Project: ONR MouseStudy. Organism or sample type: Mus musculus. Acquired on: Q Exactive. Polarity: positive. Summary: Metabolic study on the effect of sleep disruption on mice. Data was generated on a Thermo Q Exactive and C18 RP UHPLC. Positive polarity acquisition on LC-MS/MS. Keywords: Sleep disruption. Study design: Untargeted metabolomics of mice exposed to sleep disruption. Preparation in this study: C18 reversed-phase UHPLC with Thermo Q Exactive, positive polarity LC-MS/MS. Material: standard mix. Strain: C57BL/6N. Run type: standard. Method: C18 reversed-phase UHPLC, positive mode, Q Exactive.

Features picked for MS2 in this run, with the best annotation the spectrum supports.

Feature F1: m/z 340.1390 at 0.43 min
50.0128(42) 78.0704(45) 80.9476(91) 87.0441(109)[C4H7O2+] 115.0393(94)[C5H7O3+] 131.0339(124)[C5H7O4+] 134.8509(50) 136.0758(79)[C8H10NO+] 164.1069(884)[C10H14NO+] 192.1017(1000)[C11H14NO2+] 193.1051(298) 218.1190(78) 232.1340(108)[C14H18NO2+] 246.1119(135)[C14H16NO3+] 250.1430(99)[C14H20NO3+] 260.1280(62)[C15H18NO3+] 272.0913(131)[C15H14NO4+] 278.1376(850)[C15H20NO4+] 279.1430(61) 296.1476(115)[C15H22NO5+] 322.1280(993)[C16H20NO6+] 323.1317(230) 340.1385(475)[precursor]
What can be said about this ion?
Ion formula probably C16H22NO7+.

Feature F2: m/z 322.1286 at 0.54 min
234.1122(421)[C13H16NO3+] 262.1074(405)[C14H16NO4+] 278.1375(76)[C15H20NO4+] 294.1324(114)[C15H20NO5+] 304.1163(60)[C16H18NO5+] 313.2603(64) 322.1273(1000)[precursor]
Identity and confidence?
C16H20NO6+; most likely C16H19NO6 as [M+H]+. No structure assigned.

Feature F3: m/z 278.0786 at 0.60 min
50.9947(53) 57.0702(46) 80.9480(216) 90.9768(49) 139.0395(74)[C7H7O3+] 149.0229(311)[C8H5O3+] 151.9427(63) 204.0436(107) 213.9221(215) 232.0739(69)[C14H11NNaO+] 238.0865(331)[C15H12NO2+] 269.1781(64) 278.0785(1000)[precursor]
What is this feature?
C15H13NNaO3+; most likely C15H13NO3 as [M+Na]+. No structure assigned.

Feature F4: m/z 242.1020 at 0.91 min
56.9845(43) 68.9267(49) 75.8804(45) 83.0491(52)[C5H7O+] 85.0649(84)[C5H9O+] 87.0443(210)[C4H7O2+] 107.0489(57)[C7H7O+] 111.0440(1000)[C6H7O2+] 123.0443(96)[C7H7O2+] 126.0912(220)[C7H12NO+] 129.0545(87)[C6H9O3+] 133.0646(88)[C9H9O+] 135.1170(72)[C10H15+] 146.9573(60) 154.0862(838)[C8H12NO2+] 194.9434(111) 210.1131(72) 217.9598(204) 224.0920(651)[C11H14NO4+]
Identity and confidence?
C11H16NO5+; most likely C11H15NO5 as [M+H]+. No structure assigned.

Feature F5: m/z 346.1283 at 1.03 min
52.9215(54) 184.1119(928)[C13H14N+] 185.1157(140) 228.1023(97)[C14H14NO2+] 256.0966(744)[C15H14NO3+] 273.0981(85) 300.0855(1000)[C16H14NO5+] 301.0884(83) 318.0956(113)[C16H16NO6+] 346.1270(138)[precursor]
Which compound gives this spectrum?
C18H20NO6+; most likely C18H19NO6 as [M+H]+. No structure assigned.
